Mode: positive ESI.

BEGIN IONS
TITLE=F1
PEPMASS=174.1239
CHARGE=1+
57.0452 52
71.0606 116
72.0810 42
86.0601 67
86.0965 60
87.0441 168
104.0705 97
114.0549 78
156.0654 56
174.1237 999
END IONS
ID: Ion C7H16N3O2+, likely [M+H]+ of C7H15N3O2; structure open. Class: Carboxylic acids and derivatives. tR 0.4 min.
Ranked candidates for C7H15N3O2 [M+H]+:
- CN=C(NC)NCCCC(=O)O (in silico) 22%
- other 78%
Fragment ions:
- 174.1237 C7H16N3O2+ precursor
- 114.0549 C5H8NO2+ (C2H8N2 lost)
- 104.0705 C4H10NO2+ (C3H6N2 lost)
- 87.0441 C4H7O2+ (C3H9N3 lost)
- 86.0965 C5H12N+ (C2H4N2O2 lost)
- 86.0601 C4H8NO+ (C3H8N2O lost)
- 72.0810 C4H10N+
- 71.0606 C3H7N2+
- 57.0452 C2H5N2+

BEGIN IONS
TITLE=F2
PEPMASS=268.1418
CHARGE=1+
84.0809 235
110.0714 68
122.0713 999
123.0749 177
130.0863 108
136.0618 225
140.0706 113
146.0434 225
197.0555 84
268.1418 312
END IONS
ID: Unassigned. tR 0.3 min.

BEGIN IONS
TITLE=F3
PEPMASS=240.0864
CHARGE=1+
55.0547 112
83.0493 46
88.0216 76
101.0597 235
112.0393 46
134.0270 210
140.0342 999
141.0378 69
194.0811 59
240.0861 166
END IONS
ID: Ion C11H14NO5+, likely [M+H]+ of C11H13NO5; structure open. Class: Pyridines and derivatives. tR 0.4 min.
Fragment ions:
- 240.0861 C11H14NO5+ precursor
- 194.0811 C10H12NO3+ (CH2O2 lost)
- 140.0342 C6H6NO3+
- 112.0393 C5H6NO2+
- 101.0597 C5H9O2+
- 83.0493 C5H7O+
- 55.0547 C4H7+

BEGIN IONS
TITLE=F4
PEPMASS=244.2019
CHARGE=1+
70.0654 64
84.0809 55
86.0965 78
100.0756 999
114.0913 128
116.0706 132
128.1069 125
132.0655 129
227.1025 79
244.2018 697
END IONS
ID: Ion C12H26N3O2+, likely [M+H]+ of C12H25N3O2; structure open. Class: Carboxylic acids and derivatives. tR 0.4 min.
Ranked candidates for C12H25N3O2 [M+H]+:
- CCC(=O)NCCCCNCCCNC(C)=O (in silico) 17%
- CCC(=O)NCCCNCCCCNC(C)=O (in silico) 4%
- other 79%
Fragment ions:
- 244.2018 C12H26N3O2+ precursor
- 128.1069 C7H14NO+
- 116.0706 C5H10NO2+
- 114.0913 C6H12NO+
- 100.0756 C5H10NO+
- 86.0965 C5H12N+
- 84.0809 C5H10N+
- 70.0654 C4H8N+

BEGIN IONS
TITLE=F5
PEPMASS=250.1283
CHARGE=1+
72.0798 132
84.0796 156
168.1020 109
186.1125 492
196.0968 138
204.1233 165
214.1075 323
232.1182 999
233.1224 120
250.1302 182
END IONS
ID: Ion C10H20NO6+, likely [M+H]+ of C10H19NO6; structure open. Class: Carboxylic acids and derivatives. tR 0.3 min.
Ranked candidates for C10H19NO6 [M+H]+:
- CC(C)C(NCC1(O)OCC(O)C1O)C(=O)O (in silico) 14%
- CC(C)C(NCC(=O)C(O)C(O)CO)C(=O)O 13%
- O=C(O)CCCCNCC1(O)OCC(O)C1O 4%
- other 69%
Fragment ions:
- 250.1302 C10H20NO6+ precursor
- 232.1182 C10H18NO5+ (H2O lost)
- 214.1075 C10H16NO4+ (2 H2O lost)
- 204.1233 C9H18NO4+ (CH2O2 lost)
- 196.0968 C10H14NO3+ (3 H2O lost)
- 186.1125 C9H16NO3+ (CH2O2 + H2O lost)
- 168.1020 C9H14NO2+ (CH6O4 lost)
- 72.0798 C4H10N+

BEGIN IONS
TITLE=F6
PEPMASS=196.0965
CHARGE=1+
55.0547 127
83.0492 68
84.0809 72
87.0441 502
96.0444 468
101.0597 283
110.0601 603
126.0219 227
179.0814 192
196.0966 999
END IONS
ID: Ion formula C10H14NO3+; adduct and structure open. tR 0.4 min.
Fragment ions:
- 196.0966 C10H14NO3+ precursor
- 110.0601 C6H8NO+ (C4H6O2 lost)
- 101.0597 C5H9O2+ (C5H5NO lost)
- 96.0444 C5H6NO+
- 87.0441 C4H7O2+
- 84.0809 C5H10N+
- 83.0492 C5H7O+
- 55.0547 C4H7+

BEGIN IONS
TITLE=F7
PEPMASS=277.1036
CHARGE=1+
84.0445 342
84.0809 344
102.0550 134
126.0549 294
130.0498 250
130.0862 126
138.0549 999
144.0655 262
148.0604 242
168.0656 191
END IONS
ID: Ion C10H17N2O7+, likely [M+H]+ of C10H16N2O7; structure open. tR 0.4 min.
Ranked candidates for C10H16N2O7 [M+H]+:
- .gamma.-Glutamyl-L-glutamic Acid, NC(CCC(=O)NC(CCC(=O)O)C(=O)O)C(=O)O 10%
- Glu-glu, NC(CCC(=O)O)C(=O)NC(CCC(=O)O)C(=O)O 3%
- other 87%
Fragment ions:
- 168.0656 C8H10NO3+
- 148.0604 C5H10NO4+
- 144.0655 C6H10NO3+
- 138.0549 C7H8NO2+
- 130.0862 C6H12NO2+
- 130.0498 C5H8NO3+
- 126.0549 C6H8NO2+
- 102.0550 C4H8NO2+
- 84.0809 C5H10N+
- 84.0445 C4H6NO+

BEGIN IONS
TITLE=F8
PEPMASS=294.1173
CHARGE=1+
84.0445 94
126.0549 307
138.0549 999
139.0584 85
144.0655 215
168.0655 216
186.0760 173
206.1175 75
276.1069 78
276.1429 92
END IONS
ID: [M+H]+ of N-Acetylmuramic Acid (C11H19NO8); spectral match. CC(O)=NC1C(O)OC(CO)C(O)C1OC(C)C(=O)O. tR 0.4 min.
Fragment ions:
- 276.1069 C11H18NO7+ (H2O lost)
- 186.0760 C8H12NO4+
- 168.0655 C8H10NO3+
- 144.0655 C6H10NO3+
- 138.0549 C7H8NO2+
- 126.0549 C6H8NO2+
- 84.0445 C4H6NO+

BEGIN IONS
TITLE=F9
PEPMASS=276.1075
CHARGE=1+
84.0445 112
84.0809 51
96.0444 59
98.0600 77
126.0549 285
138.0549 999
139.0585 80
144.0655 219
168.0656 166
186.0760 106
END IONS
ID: Ion formula C11H18NO7+; adduct and structure open. Class: Organooxygen compounds. tR 0.4 min.
Fragment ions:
- 186.0760 C8H12NO4+ (C3H6O3 lost)
- 168.0656 C8H10NO3+
- 144.0655 C6H10NO3+
- 138.0549 C7H8NO2+
- 126.0549 C6H8NO2+
- 98.0600 C5H8NO+
- 96.0444 C5H6NO+
- 84.0809 C5H10N+
- 84.0445 C4H6NO+

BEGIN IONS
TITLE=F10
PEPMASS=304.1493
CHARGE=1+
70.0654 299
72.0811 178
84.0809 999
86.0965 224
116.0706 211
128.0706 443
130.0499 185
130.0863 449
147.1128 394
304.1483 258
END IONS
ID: Ion C12H22N3O6+, likely [M+H]+ of C12H21N3O6; structure open. Class: Carboxylic acids and derivatives. tR 0.4 min.
Fragment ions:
- 304.1483 C12H22N3O6+ precursor
- 147.1128 C6H15N2O2+
- 130.0863 C6H12NO2+
- 130.0499 C5H8NO3+
- 128.0706 C6H10NO2+
- 116.0706 C5H10NO2+
- 86.0965 C5H12N+
- 84.0809 C5H10N+
- 72.0811 C4H10N+
- 70.0654 C4H8N+

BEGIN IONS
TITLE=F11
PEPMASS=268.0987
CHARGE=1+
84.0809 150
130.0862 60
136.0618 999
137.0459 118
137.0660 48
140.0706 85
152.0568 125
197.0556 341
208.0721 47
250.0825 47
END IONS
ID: Unknown. tR 0.4 min.

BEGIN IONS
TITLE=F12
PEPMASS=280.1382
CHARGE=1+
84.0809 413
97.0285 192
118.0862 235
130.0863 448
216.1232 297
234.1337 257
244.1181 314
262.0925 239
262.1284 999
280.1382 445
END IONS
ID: Ion C11H22NO7+, likely [M+H]+ of C11H21NO7; structure open. Class: Carboxylic acids and derivatives. tR 0.3 min.
Ranked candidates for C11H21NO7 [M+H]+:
- CC(C)C(NCC(=O)C(O)C(O)C(O)CO)C(=O)O 14%
- N-(1-Deoxy-1-fructosyl)valine, CC(C)C(NCC1(O)OC(CO)C(O)C1O)C(=O)O 11%
- N-(1-deoxy-fructopyranos-1-yl)-valine betaine, CC(C)C(NCC1(O)OCC(O)C(O)C1O)C(=O)O 9%
- other 66%
Fragment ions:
- 280.1382 C11H22NO7+ precursor
- 262.1284 C11H20NO6+ (H2O lost)
- 244.1181 C11H18NO5+ (2 H2O lost)
- 234.1337 C10H20NO5+ (CH2O2 lost)
- 216.1232 C10H18NO4+ (CH2O2 + H2O lost)
- 130.0863 C6H12NO2+
- 118.0862 C5H12NO2+
- 97.0285 C5H5O2+
- 84.0809 C5H10N+

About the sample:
Organism or sample type: Mus musculus
Acquired on: Q Exactive
Preparation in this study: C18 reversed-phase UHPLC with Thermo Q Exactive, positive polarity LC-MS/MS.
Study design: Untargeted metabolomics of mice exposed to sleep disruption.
Strain: C57BL/6N
Treatment: sleep disruption (group not specified)
Method: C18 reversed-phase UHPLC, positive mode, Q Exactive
Project: ONR MouseStudy
MassIVE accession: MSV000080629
